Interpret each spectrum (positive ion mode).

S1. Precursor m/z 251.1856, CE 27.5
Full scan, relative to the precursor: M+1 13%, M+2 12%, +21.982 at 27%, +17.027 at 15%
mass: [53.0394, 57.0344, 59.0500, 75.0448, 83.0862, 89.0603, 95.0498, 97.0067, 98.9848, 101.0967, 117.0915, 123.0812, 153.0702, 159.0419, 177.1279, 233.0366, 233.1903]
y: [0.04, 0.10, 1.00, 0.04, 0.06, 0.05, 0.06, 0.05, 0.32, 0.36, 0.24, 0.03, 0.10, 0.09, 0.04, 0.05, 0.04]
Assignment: Ion C12H27O5+, likely [M+H]+ of C12H26O5; structure open. Class: Organooxygen compounds. RT = 3.2 min.
Fragment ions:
117.0915 = C6H13O2+ (loss of C6H14O3)
101.0967 = C6H13O+ (loss of C6H14O4)
95.0498 = C6H7O+ (loss of C6H20O4)
89.0603 = C4H9O2+ (loss of C8H18O3)
83.0862 = C6H11+ (loss of C6H16O5)
59.0500 = C3H7O+ (loss of C9H20O4)
57.0344 = C3H5O+ (loss of C9H22O4)
Chance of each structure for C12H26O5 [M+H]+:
Tetrapropylene glycol, CC(O)COC(C)COC(C)COC(C)CO: 0.31
1-[2-[2-(2-hydroxypropoxy)propoxy]propoxy]propan-2-ol, CC(O)COCC(C)OCC(C)OCC(C)O: 0.06
3-[3-[3-(3-hydroxypropoxy)propoxy]propoxy]propan-1-ol, OCCCOCCCOCCCOCCCO: 0.05
CC(O)COC(C)COCC(C)OCC(C)O: 0.03
not listed: 0.55

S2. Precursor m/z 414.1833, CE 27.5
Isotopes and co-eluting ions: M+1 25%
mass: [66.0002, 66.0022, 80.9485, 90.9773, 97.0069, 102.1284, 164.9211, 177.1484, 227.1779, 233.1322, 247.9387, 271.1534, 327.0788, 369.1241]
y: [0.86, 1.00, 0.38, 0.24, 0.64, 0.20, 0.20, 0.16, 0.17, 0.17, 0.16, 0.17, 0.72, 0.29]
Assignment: Unassigned. RT = 3.2 min

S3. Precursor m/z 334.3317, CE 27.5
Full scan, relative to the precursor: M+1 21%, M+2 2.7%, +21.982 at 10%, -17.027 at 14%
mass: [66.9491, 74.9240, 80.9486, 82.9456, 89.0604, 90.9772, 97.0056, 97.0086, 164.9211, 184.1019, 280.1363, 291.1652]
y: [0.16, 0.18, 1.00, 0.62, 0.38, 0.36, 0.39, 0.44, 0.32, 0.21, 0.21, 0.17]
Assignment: Unknown. RT = 3.2 min

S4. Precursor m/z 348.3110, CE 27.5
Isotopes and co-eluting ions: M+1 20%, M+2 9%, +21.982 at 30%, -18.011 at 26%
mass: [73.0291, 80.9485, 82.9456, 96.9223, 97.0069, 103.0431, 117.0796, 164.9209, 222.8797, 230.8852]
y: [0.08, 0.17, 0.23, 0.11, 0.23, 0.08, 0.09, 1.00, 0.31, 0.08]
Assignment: No confident match or formula. RT = 3.2 min

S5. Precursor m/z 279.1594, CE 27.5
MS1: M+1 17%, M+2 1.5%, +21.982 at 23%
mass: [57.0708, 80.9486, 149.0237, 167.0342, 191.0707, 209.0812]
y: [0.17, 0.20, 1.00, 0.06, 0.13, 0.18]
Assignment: Ion C16H23O4+, likely [M+H]+ of C16H22O4; structure open. RT = 3.2 min.
Fragment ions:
209.0812 = C11H13O4+ (loss of C5H10)
191.0707 = C11H11O3+ (loss of C5H12O)
167.0342 = C8H7O4+ (loss of C8H16)
149.0237 = C8H5O3+ (loss of C8H18O)
57.0708 = C4H9+
Chance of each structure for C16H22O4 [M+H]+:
2-O-pentan-2-yl 1-O-propyl benzene-1,2-dicarboxylate, CCCOC(=O)c1ccccc1C(=O)OC(C)CCC: 0.06
Dibutyl phthalate, CCCCOC(=O)c1ccccc1C(=O)OCCCC: 0.04
Diisobutyl phthalate, CC(C)COC(=O)c1ccccc1C(=O)OCC(C)C: 0.03
not listed: 0.87

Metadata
Source: Homo sapiens
Mass spectrometer: Thermo Q Exactive Orbitrap
Extract: hexane phase
Material: Adipocyte spheroids
Time: day 19
Strain: TERT-hWA
Method: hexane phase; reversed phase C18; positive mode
Treatment: adipogenic differentiation cocktail
Title: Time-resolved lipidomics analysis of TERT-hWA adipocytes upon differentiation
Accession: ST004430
